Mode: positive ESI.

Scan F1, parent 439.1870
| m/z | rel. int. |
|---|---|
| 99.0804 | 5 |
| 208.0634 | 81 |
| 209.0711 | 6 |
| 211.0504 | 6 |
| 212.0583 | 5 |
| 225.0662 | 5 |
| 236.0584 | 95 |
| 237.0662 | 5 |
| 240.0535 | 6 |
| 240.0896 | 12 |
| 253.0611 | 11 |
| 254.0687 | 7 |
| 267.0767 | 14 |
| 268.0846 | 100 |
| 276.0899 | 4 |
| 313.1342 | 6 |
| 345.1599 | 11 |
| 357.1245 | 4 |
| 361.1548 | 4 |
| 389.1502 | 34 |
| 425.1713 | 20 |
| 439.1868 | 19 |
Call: C24H27N2O6+; most likely C24H26N2O6 as [M+H]+. No structure assigned. RT = 8.1 min.
Peak formulas, by exact mass: 99.0804 = C6H11O+; 208.0634 = C13H8N2O+•; 209.0711 = C13H9N2O+; 211.0504 = C12H7N2O2+; 225.0662 = C13H9N2O2+; 236.0584 = C14H8N2O2+•; 237.0662 = C14H9N2O2+; 240.0896 = C14H12N2O2+•; 253.0611 = C14H9N2O3+; 267.0767 = C15H11N2O3+; 268.0846 = C15H12N2O3+•; 313.1342 = C21H17N2O+; 345.1599 = C22H21N2O2+; 357.1245 = C22H17N2O3+; 389.1502 = C23H21N2O4+; 425.1713 = C23H25N2O6+; 439.1868 = precursor

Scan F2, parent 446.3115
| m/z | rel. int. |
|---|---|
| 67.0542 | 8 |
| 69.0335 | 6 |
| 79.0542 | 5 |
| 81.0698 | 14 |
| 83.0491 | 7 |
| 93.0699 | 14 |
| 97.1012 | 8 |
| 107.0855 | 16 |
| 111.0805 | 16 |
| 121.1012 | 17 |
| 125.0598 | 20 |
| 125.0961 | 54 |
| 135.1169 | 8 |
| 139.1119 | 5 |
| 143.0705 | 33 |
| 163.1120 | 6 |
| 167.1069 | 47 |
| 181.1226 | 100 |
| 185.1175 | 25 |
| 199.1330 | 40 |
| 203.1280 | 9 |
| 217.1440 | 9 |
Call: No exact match. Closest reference: Bonactin, CCC(O)CC1CCC(C(C)C(=O)OC(C)CC2CCC(C(C)C(=O)O)O2)O1 ([M+NH4]+ 418.2799), shifted by +28.0313 (+C2H4). Ion C23H44NO7+, neutral C23H40O7. RT = 8.5 min.
Peak formulas, by exact mass: 79.0542 = C6H7+; 81.0698 = C6H9+; 83.0491 = C5H7O+; 93.0699 = C7H9+; 97.1012 = C7H13+; 107.0855 = C8H11+; 111.0805 = C7H11O+; 121.1012 = C9H13+; 125.0598 = C7H9O2+; 125.0961 = C8H13O+; 135.1169 = C10H15+; 139.1119 = C9H15O+; 143.0705 = C7H11O3+; 163.1120 = C11H15O+; 167.1069 = C10H15O2+; 181.1226 = C11H17O2+; 185.1175 = C10H17O3+; 199.1330 = C11H19O3+; 203.1280 = C10H19O4+; 217.1440 = C11H21O4+

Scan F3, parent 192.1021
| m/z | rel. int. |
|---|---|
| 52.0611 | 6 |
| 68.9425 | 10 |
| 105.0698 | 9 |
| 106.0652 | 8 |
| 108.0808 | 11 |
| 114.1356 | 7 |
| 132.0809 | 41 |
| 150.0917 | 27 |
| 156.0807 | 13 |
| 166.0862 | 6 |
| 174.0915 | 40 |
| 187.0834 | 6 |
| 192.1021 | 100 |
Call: The ion is C11H14NO2+. RT = 8.1 min.
Peak formulas, by exact mass: 105.0698 = C8H9+; 106.0652 = C7H8N+; 108.0808 = C7H10N+; 132.0809 = C9H10N+; 150.0917 = C9H12NO+; 156.0807 = C11H10N+; 166.0862 = C9H12NO2+; 174.0915 = C11H12NO+; 192.1021 = precursor

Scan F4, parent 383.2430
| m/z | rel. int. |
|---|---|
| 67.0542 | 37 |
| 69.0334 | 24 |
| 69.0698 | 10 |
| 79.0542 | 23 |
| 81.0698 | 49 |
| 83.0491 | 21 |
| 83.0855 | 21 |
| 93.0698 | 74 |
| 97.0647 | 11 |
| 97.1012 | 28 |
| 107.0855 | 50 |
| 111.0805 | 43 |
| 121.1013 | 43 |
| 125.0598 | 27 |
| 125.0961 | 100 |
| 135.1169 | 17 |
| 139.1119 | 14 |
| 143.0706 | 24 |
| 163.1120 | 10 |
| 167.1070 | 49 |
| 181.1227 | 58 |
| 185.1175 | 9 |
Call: C21H35O6+; most likely C21H34O6 as [M+H]+. No structure assigned. Likely class: Carboxylic acids and derivatives. RT = 8.5 min.
Peak formulas, by exact mass: 67.0542 = C5H7+; 69.0334 = C4H5O+; 69.0698 = C5H9+; 79.0542 = C6H7+; 81.0698 = C6H9+; 83.0491 = C5H7O+; 83.0855 = C6H11+; 93.0698 = C7H9+; 97.0647 = C6H9O+; 97.1012 = C7H13+; 107.0855 = C8H11+; 111.0805 = C7H11O+; 121.1013 = C9H13+; 125.0598 = C7H9O2+; 125.0961 = C8H13O+; 135.1169 = C10H15+; 139.1119 = C9H15O+; 143.0706 = C7H11O3+; 163.1120 = C11H15O+; 167.1070 = C10H15O2+; 181.1227 = C11H17O2+; 185.1175 = C10H17O3+

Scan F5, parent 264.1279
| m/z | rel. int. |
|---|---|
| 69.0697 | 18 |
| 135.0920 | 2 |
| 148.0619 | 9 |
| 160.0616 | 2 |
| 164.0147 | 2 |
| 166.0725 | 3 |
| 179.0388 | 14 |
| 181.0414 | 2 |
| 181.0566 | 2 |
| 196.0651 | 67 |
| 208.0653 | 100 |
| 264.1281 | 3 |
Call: C12H18N5S+; most likely C12H17N5S as [M+H]+. No structure assigned. RT = 8.4 min.
Peak formulas, by exact mass: 69.0697 = C5H9+; 148.0619 = C6H6N5+; 179.0388 = C7H7N4S+; 196.0651 = C7H10N5S+; 208.0653 = C8H10N5S+; 264.1281 = precursor
Chance of each structure for C12H17N5S [M+H]+: CSc1nc(NCC=C(C)C)c2ncn(C)c2n1, p=0.50; CSc1nc(NCC=C(C)C)c2c(ncn2C)n1, p=0.09; CSc1nc(NCC=C(C)C)c2n[nH]c(C)c2n1, p=0.03; other, p=0.38

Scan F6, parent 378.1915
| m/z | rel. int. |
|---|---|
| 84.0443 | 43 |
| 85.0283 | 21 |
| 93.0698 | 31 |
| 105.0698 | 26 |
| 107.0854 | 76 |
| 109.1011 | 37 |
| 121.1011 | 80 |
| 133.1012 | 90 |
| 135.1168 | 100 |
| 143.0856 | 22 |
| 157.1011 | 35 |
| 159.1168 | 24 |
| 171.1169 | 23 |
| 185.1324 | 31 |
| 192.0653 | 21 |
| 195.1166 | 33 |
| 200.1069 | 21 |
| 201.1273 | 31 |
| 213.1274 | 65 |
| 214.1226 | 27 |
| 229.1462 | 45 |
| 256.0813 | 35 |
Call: The ion is C20H28NO6+. RT = 8.1 min.
Peak formulas, by exact mass: 84.0443 = C4H6NO+; 85.0283 = C4H5O2+; 93.0698 = C7H9+; 105.0698 = C8H9+; 107.0854 = C8H11+; 109.1011 = C8H13+; 121.1011 = C9H13+; 133.1012 = C10H13+; 135.1168 = C10H15+; 143.0856 = C11H11+; 157.1011 = C12H13+; 159.1168 = C12H15+; 171.1169 = C13H15+; 185.1324 = C14H17+; 192.0653 = C10H10NO3+; 195.1166 = C15H15+; 200.1069 = C13H14NO+; 201.1273 = C14H17O+; 213.1274 = C15H17O+; 214.1226 = C14H16NO+; 229.1462 = C15H19NO+•; 256.0813 = C11H14NO6+

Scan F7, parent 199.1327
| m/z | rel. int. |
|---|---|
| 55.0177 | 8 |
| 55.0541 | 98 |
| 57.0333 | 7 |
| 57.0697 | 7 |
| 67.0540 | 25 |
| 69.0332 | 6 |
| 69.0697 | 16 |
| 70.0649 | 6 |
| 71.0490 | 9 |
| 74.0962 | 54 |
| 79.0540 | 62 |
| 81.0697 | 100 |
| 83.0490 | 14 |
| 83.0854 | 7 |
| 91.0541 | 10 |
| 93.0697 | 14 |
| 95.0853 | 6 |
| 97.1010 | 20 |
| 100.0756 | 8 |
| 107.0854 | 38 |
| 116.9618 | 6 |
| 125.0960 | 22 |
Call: The ion is C11H19O3+. Possibly an in-source product of F2. RT = 8.5 min.
Peak formulas, by exact mass: 55.0177 = C3H3O+; 55.0541 = C4H7+; 57.0333 = C3H5O+; 57.0697 = C4H9+; 67.0540 = C5H7+; 69.0332 = C4H5O+; 69.0697 = C5H9+; 71.0490 = C4H7O+; 79.0540 = C6H7+; 81.0697 = C6H9+; 83.0490 = C5H7O+; 83.0854 = C6H11+; 91.0541 = C7H7+; 93.0697 = C7H9+; 95.0853 = C7H11+; 97.1010 = C7H13+; 107.0854 = C8H11+; 125.0960 = C8H13O+

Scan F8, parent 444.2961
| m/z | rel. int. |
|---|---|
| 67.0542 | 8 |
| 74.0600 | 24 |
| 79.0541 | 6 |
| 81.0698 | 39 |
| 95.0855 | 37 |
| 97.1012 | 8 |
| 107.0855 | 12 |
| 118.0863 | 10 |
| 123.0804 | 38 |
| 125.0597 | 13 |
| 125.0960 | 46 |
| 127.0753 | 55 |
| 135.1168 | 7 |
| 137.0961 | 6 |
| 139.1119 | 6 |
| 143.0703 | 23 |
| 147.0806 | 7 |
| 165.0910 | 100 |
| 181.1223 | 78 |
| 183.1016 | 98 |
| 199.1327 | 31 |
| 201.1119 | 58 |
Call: The ion is C23H42NO7+. RT = 8.6 min.
Peak formulas, by exact mass: 67.0542 = C5H7+; 79.0541 = C6H7+; 81.0698 = C6H9+; 95.0855 = C7H11+; 97.1012 = C7H13+; 107.0855 = C8H11+; 123.0804 = C8H11O+; 125.0597 = C7H9O2+; 125.0960 = C8H13O+; 127.0753 = C7H11O2+; 135.1168 = C10H15+; 137.0961 = C9H13O+; 139.1119 = C9H15O+; 143.0703 = C7H11O3+; 147.0806 = C10H11O+; 165.0910 = C10H13O2+; 181.1223 = C11H17O2+; 183.1016 = C10H15O3+; 199.1327 = C11H19O3+; 201.1119 = C10H17O4+

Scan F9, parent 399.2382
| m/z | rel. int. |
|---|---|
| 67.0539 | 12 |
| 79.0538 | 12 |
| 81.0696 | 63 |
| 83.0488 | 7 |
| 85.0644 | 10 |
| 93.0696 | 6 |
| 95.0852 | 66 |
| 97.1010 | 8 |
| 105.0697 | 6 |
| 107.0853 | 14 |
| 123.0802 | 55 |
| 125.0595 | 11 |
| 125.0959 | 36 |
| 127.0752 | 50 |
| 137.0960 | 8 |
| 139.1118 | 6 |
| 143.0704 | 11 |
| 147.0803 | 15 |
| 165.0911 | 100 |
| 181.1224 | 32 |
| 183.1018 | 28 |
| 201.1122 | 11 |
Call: C21H35O7+; most likely C21H34O7 as [M+H]+. No structure assigned. RT = 8.6 min.
Peak formulas, by exact mass: 67.0539 = C5H7+; 79.0538 = C6H7+; 81.0696 = C6H9+; 83.0488 = C5H7O+; 85.0644 = C5H9O+; 93.0696 = C7H9+; 95.0852 = C7H11+; 97.1010 = C7H13+; 105.0697 = C8H9+; 107.0853 = C8H11+; 123.0802 = C8H11O+; 125.0595 = C7H9O2+; 125.0959 = C8H13O+; 127.0752 = C7H11O2+; 137.0960 = C9H13O+; 139.1118 = C9H15O+; 143.0704 = C7H11O3+; 147.0803 = C10H11O+; 165.0911 = C10H13O2+; 181.1224 = C11H17O2+; 183.1018 = C10H15O3+; 201.1122 = C10H17O4+

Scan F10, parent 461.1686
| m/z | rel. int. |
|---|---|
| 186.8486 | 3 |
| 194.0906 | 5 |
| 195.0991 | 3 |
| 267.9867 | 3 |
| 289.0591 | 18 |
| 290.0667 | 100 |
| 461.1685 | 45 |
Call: C24H26N2NaO6+; most likely C24H26N2O6 as [M+Na]+. No structure assigned. Another ion of the same compound would help confirm this. RT = 8.1 min.
Peak formulas, by exact mass: 289.0591 = C15H10N2NaO3+; 290.0667 = C14H12NO6+; 461.1685 = precursor

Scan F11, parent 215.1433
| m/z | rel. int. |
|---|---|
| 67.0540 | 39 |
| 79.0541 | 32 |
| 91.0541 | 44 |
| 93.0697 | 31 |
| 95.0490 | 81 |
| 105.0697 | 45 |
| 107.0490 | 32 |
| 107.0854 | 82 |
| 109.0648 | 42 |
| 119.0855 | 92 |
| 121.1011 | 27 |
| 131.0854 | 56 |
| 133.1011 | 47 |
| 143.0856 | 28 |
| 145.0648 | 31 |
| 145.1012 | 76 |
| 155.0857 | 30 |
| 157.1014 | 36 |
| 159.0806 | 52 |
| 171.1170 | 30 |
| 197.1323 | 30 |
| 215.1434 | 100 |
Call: Formula only (level 4): ion C15H19O+; adduct uncertain. RT = 8.2 min.
Peak formulas, by exact mass: 67.0540 = C5H7+; 79.0541 = C6H7+; 91.0541 = C7H7+; 93.0697 = C7H9+; 95.0490 = C6H7O+; 105.0697 = C8H9+; 107.0490 = C7H7O+; 107.0854 = C8H11+; 109.0648 = C7H9O+; 119.0855 = C9H11+; 121.1011 = C9H13+; 131.0854 = C10H11+; 133.1011 = C10H13+; 143.0856 = C11H11+; 145.0648 = C10H9O+; 145.1012 = C11H13+; 155.0857 = C12H11+; 157.1014 = C12H13+; 159.0806 = C11H11O+; 171.1170 = C13H15+; 197.1323 = C15H17+; 215.1434 = precursor

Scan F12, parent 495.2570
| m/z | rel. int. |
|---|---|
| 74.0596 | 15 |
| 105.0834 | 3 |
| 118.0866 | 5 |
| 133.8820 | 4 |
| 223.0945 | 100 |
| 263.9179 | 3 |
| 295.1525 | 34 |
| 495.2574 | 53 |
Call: The ion is C24H40NaO9+. Another ion of the same compound would help confirm this. RT = 7.9 min.
Peak formulas, by exact mass: 223.0945 = C10H16NaO4+; 295.1525 = C14H24NaO5+; 495.2574 = precursor

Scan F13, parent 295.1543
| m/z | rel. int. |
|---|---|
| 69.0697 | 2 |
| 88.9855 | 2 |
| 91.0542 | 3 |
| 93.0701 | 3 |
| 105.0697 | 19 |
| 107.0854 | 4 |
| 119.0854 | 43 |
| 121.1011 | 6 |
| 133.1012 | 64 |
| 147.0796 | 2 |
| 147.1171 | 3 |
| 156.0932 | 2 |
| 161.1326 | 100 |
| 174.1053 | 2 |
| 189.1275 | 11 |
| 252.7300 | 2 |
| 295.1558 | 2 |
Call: C16H23O5+; most likely C16H22O5 as [M+H]+. No structure assigned. RT = 7.8 min.
Peak formulas, by exact mass: 105.0697 = C8H9+; 119.0854 = C9H11+; 121.1011 = C9H13+; 133.1012 = C10H13+; 161.1326 = C12H17+; 189.1275 = C13H17O+; 295.1558 = precursor
Chance of each structure for C16H22O5 [M+H]+: CC(=O)OC1CCC2C(=O)CCC3C(C)C(=O)OC3C12C, p=0.31; CC(=O)OC1(C)CCC2C(C)C(=O)OC2C2=C(C)OCC21, p=0.09; COC(=O)C(C)=C1C2OC(=O)C(C)C2CCC1(C)C(C)=O, p=0.04; CC1CCC2C(C)C(=O)OC3OC4(C)CCC1C32C(=O)O4, p=0.04; other, p=0.52

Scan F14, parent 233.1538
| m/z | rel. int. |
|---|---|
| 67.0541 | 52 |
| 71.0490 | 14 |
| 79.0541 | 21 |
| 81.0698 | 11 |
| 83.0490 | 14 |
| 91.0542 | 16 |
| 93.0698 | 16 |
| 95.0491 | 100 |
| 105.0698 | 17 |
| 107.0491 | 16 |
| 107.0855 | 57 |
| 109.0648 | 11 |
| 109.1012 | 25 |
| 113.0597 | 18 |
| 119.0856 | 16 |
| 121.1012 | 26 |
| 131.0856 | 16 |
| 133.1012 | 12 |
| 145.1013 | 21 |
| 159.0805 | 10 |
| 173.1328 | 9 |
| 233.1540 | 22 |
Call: The ion is C15H21O2+. RT = 8.2 min.
Peak formulas, by exact mass: 67.0541 = C5H7+; 71.0490 = C4H7O+; 79.0541 = C6H7+; 81.0698 = C6H9+; 83.0490 = C5H7O+; 91.0542 = C7H7+; 93.0698 = C7H9+; 95.0491 = C6H7O+; 105.0698 = C8H9+; 107.0491 = C7H7O+; 107.0855 = C8H11+; 109.0648 = C7H9O+; 109.1012 = C8H13+; 113.0597 = C6H9O2+; 119.0856 = C9H11+; 121.1012 = C9H13+; 131.0856 = C10H11+; 133.1012 = C10H13+; 145.1013 = C11H13+; 159.0805 = C11H11O+; 173.1328 = C13H17+; 233.1540 = precursor

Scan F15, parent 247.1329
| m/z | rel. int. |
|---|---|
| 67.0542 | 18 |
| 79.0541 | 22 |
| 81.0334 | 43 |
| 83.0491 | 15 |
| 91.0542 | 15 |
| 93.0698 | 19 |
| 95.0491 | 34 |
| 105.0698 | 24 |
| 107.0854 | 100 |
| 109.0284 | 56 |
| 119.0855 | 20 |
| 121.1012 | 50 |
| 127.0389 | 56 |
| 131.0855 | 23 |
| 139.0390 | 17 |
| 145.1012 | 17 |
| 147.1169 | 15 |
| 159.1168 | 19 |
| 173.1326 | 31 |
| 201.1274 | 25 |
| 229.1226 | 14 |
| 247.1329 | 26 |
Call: The ion is C15H19O3+. RT = 8.1 min.
Peak formulas, by exact mass: 67.0542 = C5H7+; 79.0541 = C6H7+; 81.0334 = C5H5O+; 83.0491 = C5H7O+; 91.0542 = C7H7+; 93.0698 = C7H9+; 95.0491 = C6H7O+; 105.0698 = C8H9+; 107.0854 = C8H11+; 109.0284 = C6H5O2+; 119.0855 = C9H11+; 121.1012 = C9H13+; 127.0389 = C6H7O3+; 131.0855 = C10H11+; 139.0390 = C7H7O3+; 145.1012 = C11H13+; 147.1169 = C11H15+; 159.1168 = C12H15+; 173.1326 = C13H17+; 201.1274 = C14H17O+; 229.1226 = C15H17O2+; 247.1329 = precursor

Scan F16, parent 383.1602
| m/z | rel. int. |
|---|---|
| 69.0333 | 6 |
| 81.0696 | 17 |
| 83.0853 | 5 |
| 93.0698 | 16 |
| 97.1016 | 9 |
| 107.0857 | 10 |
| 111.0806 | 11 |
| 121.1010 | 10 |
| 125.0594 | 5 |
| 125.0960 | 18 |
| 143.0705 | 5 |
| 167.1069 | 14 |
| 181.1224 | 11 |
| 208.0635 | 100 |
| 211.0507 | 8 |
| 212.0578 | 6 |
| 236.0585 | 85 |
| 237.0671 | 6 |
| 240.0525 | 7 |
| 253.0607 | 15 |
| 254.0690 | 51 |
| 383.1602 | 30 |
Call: Best ion formula, uncertain: C21H23N2O5+. RT = 8.4 min.
Peak formulas, by exact mass: 69.0333 = C4H5O+; 81.0696 = C6H9+; 83.0853 = C6H11+; 93.0698 = C7H9+; 97.1016 = C7H13+; 107.0857 = C8H11+; 111.0806 = C7H11O+; 121.1010 = C9H13+; 125.0594 = C7H9O2+; 125.0960 = C8H13O+; 143.0705 = C7H11O3+; 167.1069 = C10H15O2+; 181.1224 = C11H17O2+; 208.0635 = C13H8N2O+•; 211.0507 = C12H7N2O2+; 236.0585 = C14H8N2O2+•; 253.0607 = C14H9N2O3+; 254.0690 = C14H10N2O3+•; 383.1602 = precursor
Chance of each structure for C21H22N2O5 [M+H]+: CCCCC(C(=O)O)C(O)c1cccc2nc3c(C(=O)OC)cccc3nc12 (in silico), p=0.10; other, p=0.90

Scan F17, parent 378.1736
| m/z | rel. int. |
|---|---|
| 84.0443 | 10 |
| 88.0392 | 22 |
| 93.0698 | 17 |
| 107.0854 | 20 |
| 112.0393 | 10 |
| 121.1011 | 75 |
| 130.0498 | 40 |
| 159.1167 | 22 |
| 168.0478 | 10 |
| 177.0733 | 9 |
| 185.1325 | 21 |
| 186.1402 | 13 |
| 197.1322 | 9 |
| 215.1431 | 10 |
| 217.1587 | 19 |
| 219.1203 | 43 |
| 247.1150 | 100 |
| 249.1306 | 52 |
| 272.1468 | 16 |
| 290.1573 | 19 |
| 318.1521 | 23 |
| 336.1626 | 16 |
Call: Best ion formula, uncertain: C20H28NO4S+. RT = 8.6 min.
Peak formulas, by exact mass: 84.0443 = C4H6NO+; 88.0392 = C3H6NO2+; 93.0698 = C7H9+; 107.0854 = C8H11+; 112.0393 = C5H6NO2+; 121.1011 = C9H13+; 130.0498 = C5H8NO3+; 159.1167 = C12H15+; 168.0478 = C8H10NOS+; 177.0733 = C11H13S+; 185.1325 = C14H17+; 186.1402 = C14H18+•; 197.1322 = C15H17+; 215.1431 = C15H19O+; 217.1587 = C15H21O+; 219.1203 = C14H19S+; 247.1150 = C15H19OS+; 249.1306 = C15H21OS+; 272.1468 = C17H22NS+; 290.1573 = C17H24NOS+; 318.1521 = C18H24NO2S+; 336.1626 = C18H26NO3S+

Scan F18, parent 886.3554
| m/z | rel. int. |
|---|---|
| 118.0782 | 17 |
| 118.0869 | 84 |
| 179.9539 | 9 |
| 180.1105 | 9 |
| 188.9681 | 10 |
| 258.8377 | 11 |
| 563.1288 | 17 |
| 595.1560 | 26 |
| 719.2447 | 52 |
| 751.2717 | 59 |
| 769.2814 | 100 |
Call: No confident match or formula. RT = 8.2 min

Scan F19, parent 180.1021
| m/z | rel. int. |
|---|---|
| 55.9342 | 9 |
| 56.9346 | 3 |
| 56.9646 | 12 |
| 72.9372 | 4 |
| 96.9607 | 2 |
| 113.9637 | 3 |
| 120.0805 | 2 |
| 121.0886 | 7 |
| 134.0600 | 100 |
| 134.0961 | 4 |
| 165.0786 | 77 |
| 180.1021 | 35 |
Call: C10H14NO2+; most likely C10H13NO2 as [M+H]+. No structure assigned. RT = 8.1 min.
Peak formulas, by exact mass: 134.0600 = C8H8NO+; 165.0786 = C9H11NO2+•; 180.1021 = precursor
Chance of each structure for C10H13NO2 [M+H]+: Ethyl 2-(methylamino)benzoate, CCOC(=O)c1ccccc1NC, p=0.49; 2,5-dimethyl-4-(methylamino)benzoic acid, CNc1cc(C)c(C(=O)O)cc1C, p=0.12; methyl 4-(dimethylamino)benzoate, COC(=O)c1ccc(N(C)C)cc1, p=0.07; other, p=0.32

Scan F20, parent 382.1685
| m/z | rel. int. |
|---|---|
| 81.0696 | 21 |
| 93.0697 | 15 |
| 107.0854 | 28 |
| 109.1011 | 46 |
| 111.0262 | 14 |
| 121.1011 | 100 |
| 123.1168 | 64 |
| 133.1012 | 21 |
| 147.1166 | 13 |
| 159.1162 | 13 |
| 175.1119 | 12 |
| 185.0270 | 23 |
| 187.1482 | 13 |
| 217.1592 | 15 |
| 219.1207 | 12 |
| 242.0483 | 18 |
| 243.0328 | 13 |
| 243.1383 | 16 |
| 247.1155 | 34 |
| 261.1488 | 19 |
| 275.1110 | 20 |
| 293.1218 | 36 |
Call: C19H28NO5S+; most likely C19H27NO5S as [M+H]+. No structure assigned. RT = 8.6 min.
Peak formulas, by exact mass: 81.0696 = C6H9+; 93.0697 = C7H9+; 107.0854 = C8H11+; 109.1011 = C8H13+; 111.0262 = C6H7S+; 121.1011 = C9H13+; 123.1168 = C9H15+; 133.1012 = C10H13+; 147.1166 = C11H15+; 159.1162 = C12H15+; 175.1119 = C12H15O+; 185.0270 = C8H9O3S+; 187.1482 = C14H19+; 217.1592 = C15H21O+; 219.1207 = C14H19S+; 242.0483 = C10H12NO4S+; 243.0328 = C10H11O5S+; 243.1383 = C16H19O2+; 247.1155 = C15H19OS+; 261.1488 = C16H21O3+

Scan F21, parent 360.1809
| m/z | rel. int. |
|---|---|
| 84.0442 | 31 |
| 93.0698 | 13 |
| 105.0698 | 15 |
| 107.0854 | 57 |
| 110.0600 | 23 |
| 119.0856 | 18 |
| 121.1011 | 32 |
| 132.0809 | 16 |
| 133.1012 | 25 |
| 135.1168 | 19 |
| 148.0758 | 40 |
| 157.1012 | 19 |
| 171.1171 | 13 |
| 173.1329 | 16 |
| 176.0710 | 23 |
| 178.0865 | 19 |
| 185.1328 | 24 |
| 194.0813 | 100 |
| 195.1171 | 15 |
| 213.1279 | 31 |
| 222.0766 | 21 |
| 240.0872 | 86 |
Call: The ion is C20H26NO5+. RT = 8.1 min.
Peak formulas, by exact mass: 84.0442 = C4H6NO+; 93.0698 = C7H9+; 105.0698 = C8H9+; 107.0854 = C8H11+; 110.0600 = C6H8NO+; 119.0856 = C9H11+; 121.1011 = C9H13+; 132.0809 = C9H10N+; 133.1012 = C10H13+; 135.1168 = C10H15+; 148.0758 = C9H10NO+; 157.1012 = C12H13+; 171.1171 = C13H15+; 173.1329 = C13H17+; 176.0710 = C10H10NO2+; 178.0865 = C10H12NO2+; 185.1328 = C14H17+; 194.0813 = C10H12NO3+; 195.1171 = C15H15+; 213.1279 = C15H17O+; 222.0766 = C11H12NO4+; 240.0872 = C11H14NO5+

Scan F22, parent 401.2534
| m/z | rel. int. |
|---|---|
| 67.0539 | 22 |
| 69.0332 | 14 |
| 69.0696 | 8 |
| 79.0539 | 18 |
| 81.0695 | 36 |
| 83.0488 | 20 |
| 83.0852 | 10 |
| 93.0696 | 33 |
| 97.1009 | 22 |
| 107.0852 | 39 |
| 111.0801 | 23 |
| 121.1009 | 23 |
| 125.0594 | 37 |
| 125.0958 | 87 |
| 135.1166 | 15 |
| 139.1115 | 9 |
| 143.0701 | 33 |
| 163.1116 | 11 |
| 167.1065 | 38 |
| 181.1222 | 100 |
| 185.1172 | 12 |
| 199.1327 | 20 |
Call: C21H37O7+; most likely C21H36O7 as [M+H]+. No structure assigned. RT = 8.5 min.
Peak formulas, by exact mass: 67.0539 = C5H7+; 69.0332 = C4H5O+; 69.0696 = C5H9+; 79.0539 = C6H7+; 81.0695 = C6H9+; 83.0488 = C5H7O+; 83.0852 = C6H11+; 93.0696 = C7H9+; 97.1009 = C7H13+; 107.0852 = C8H11+; 111.0801 = C7H11O+; 121.1009 = C9H13+; 125.0594 = C7H9O2+; 125.0958 = C8H13O+; 135.1166 = C10H15+; 139.1115 = C9H15O+; 143.0701 = C7H11O3+; 163.1116 = C11H15O+; 167.1065 = C10H15O2+; 181.1222 = C11H17O2+; 185.1172 = C10H17O3+; 199.1327 = C11H19O3+
Chance of each structure for C21H36O7 [M+H]+: Bonactin, CCC(O)CC1CCC(C(C)C(=O)OC(C)CC2CCC(C(C)C(=O)O)O2)O1, p=0.46; Feigrisolide C, CCC(O)CC1CCC(O)C(C)C(=O)OC(C)CC2CCC(O2)C(C)C(=O)O1, p=0.16; homononactyl nonactate, CCC(CC1CCC(C(C)C(=O)O)O1)OC(=O)C(C)C1CCC(CC(C)O)O1, p=0.11; other, p=0.27

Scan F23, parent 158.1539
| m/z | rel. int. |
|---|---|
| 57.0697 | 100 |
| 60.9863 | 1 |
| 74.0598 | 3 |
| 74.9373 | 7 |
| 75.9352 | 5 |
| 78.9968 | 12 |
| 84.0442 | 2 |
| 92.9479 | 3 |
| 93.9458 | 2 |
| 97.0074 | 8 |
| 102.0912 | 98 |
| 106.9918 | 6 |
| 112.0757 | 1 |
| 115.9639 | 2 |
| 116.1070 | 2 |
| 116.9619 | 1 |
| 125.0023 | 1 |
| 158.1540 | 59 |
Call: C9H20NO+; most likely C9H19NO as [M+H]+. No structure assigned. RT = 7.9 min.
Peak formulas, by exact mass: 57.0697 = C4H9+; 102.0912 = C5H12NO+; 158.1540 = precursor

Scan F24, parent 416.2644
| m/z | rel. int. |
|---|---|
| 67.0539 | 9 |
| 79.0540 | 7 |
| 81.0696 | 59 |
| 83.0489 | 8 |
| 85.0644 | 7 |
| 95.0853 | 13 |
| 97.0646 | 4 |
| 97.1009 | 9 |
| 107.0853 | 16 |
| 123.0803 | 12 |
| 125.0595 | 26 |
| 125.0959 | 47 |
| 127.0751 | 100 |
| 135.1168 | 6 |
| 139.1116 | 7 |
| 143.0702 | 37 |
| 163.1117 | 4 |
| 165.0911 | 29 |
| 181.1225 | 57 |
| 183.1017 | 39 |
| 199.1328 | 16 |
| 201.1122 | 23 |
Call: 2-[5-[2-[2-[5-(2-oxopropyl)oxolan-2-yl]propanoyloxy]butyl]oxolan-2-yl]propanoic acid, C21H34O7, [M+NH4]+, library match (level 2). SMILES C(C)(C(=O)OC(CC)CC1CCC(C(C)C(=O)O)O1)C1CCC(CC(C)=O)O1 No standard was run, so an isomer is possible. RT = 8.5 min.
Peak formulas, by exact mass: 67.0539 = C5H7+; 79.0540 = C6H7+; 81.0696 = C6H9+; 83.0489 = C5H7O+; 85.0644 = C5H9O+; 95.0853 = C7H11+; 97.0646 = C6H9O+; 97.1009 = C7H13+; 107.0853 = C8H11+; 123.0803 = C8H11O+; 125.0595 = C7H9O2+; 125.0959 = C8H13O+; 127.0751 = C7H11O2+ from *C1CCC(CC(C)=O)O1; 135.1168 = C10H15+; 139.1116 = C9H15O+; 143.0702 = C7H11O3+ from *C1CCC(C(C)C(=O)O)O1; 163.1117 = C11H15O+; 165.0911 = C10H13O2+; 181.1225 = C11H17O2+; 183.1017 = C10H15O3+ from *C(=O)C(C)C1CCC(CC(C)=O)O1; 199.1328 = C11H19O3+ from *C(CC)CC1CCC(C(C)C(=O)O)O1; 201.1122 = C10H17O4+ from *OC(=O)C(C)C1CCC(CC(C)=O)O1

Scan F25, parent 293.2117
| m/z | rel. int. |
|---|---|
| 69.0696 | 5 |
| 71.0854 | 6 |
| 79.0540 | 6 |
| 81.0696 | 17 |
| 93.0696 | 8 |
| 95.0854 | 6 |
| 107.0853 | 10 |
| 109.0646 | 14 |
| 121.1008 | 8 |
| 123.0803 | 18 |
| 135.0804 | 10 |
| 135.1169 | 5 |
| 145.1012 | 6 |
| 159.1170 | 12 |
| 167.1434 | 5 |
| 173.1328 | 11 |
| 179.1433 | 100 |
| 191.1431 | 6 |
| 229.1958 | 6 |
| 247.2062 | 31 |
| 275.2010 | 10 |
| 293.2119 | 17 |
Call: The ion is C18H29O3+. RT = 8.4 min.
Peak formulas, by exact mass: 69.0696 = C5H9+; 71.0854 = C5H11+; 79.0540 = C6H7+; 81.0696 = C6H9+; 93.0696 = C7H9+; 95.0854 = C7H11+; 107.0853 = C8H11+; 109.0646 = C7H9O+; 121.1008 = C9H13+; 123.0803 = C8H11O+; 135.0804 = C9H11O+; 135.1169 = C10H15+; 145.1012 = C11H13+; 159.1170 = C12H15+; 167.1434 = C11H19O+; 173.1328 = C13H17+; 179.1433 = C12H19O+; 191.1431 = C13H19O+; 229.1958 = C17H25+; 247.2062 = C17H27O+; 275.2010 = C18H27O2+; 293.2119 = precursor

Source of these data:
Organism or sample type: Amycolatopsis japonicum
Instrument: Orbitrap ID-X
Preparation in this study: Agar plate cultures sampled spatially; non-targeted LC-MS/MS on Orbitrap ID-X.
Setting: agar plate
Genotype: EDDS gene deletion mutant
Study: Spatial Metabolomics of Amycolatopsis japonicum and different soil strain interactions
